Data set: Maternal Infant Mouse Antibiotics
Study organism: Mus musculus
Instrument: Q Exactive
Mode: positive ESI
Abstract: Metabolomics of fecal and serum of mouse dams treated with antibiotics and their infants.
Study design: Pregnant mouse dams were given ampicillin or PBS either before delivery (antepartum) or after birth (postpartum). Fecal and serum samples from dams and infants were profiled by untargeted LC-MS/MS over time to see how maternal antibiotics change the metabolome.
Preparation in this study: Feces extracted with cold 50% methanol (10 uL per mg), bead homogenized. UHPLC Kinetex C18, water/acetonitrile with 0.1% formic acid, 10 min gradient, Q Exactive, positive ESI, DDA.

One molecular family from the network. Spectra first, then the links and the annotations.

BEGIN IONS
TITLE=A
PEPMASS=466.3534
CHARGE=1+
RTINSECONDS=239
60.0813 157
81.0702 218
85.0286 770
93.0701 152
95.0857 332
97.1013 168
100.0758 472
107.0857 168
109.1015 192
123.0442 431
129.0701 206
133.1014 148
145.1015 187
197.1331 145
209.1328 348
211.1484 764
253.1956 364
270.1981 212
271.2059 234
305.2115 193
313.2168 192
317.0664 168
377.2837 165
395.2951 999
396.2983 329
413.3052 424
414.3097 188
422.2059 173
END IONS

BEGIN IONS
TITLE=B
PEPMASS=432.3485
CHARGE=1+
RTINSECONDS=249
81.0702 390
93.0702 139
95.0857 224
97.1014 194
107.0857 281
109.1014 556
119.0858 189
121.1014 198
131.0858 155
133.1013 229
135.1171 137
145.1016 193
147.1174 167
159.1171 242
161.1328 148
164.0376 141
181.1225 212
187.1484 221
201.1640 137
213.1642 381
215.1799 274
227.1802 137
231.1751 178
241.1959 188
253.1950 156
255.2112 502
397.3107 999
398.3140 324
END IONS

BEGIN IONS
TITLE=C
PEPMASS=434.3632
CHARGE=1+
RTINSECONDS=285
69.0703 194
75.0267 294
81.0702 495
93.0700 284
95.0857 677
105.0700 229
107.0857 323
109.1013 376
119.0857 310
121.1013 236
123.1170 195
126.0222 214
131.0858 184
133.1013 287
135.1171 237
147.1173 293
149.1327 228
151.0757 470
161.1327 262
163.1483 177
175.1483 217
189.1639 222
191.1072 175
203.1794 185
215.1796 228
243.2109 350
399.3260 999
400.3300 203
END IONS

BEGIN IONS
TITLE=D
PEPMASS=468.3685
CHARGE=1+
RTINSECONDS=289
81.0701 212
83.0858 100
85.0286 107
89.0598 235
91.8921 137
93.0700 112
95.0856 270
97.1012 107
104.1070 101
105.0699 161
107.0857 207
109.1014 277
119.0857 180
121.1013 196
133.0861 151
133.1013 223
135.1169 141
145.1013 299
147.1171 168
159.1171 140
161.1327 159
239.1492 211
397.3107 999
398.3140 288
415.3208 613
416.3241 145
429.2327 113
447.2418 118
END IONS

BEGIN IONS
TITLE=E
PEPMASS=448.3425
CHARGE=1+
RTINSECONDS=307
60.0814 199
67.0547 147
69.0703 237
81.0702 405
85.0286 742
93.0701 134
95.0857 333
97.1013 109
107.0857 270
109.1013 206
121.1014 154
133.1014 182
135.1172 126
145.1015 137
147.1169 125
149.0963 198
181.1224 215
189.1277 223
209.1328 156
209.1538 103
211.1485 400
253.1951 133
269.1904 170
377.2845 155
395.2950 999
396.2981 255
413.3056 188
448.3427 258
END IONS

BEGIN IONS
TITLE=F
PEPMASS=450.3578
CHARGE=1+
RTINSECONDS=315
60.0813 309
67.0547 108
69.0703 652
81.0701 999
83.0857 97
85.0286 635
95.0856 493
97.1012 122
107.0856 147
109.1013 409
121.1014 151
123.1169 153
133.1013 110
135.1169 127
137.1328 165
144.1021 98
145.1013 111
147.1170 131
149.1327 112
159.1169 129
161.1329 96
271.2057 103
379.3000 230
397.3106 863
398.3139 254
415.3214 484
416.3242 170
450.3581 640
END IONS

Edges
A vs E: delta m/z 18.0109, +H2O
F vs E: delta m/z 2.0153, +H2
D vs F: delta m/z 18.0107, +H2O
F vs B: delta m/z 18.0093, +H2O
C vs B: delta m/z 2.0147, +H2

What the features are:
A: Peaks explained: 413.3052 C27H41O3+, 395.2951 C27H39O2+, 211.1484 C16H19+, 123.0442 C7H7O2+, 100.0758 C5H10NO+, 85.0286 C4H5O2+. Fragments are those of a acylcarnitine. Mass fits CAR 20:3;O, C27H47NO5, as [M+H]+. The places of the oxygens and of any double bond are not determined.
E: Fragment formulas: 395.2950 C27H39O2+, 211.1485 C16H19+, 107.0857 C8H11+, 95.0857 C7H11+, 85.0286 C4H5O2+, 81.0702 C6H9+. Tentative composition C27H46NO4+. Estimated probability 0.70.
F: Tentative composition C27H48NO4+.
D: Ion formula C27H50NO5+; adduct and structure open. Likely class: Steroids and steroid derivatives.
B: Ion formula C27H46NO3+; adduct and structure open. Likely class: Steroids and steroid derivatives.
C: Ion formula C27H48NO3+; adduct and structure open. Likely class: Steroids and steroid derivatives.
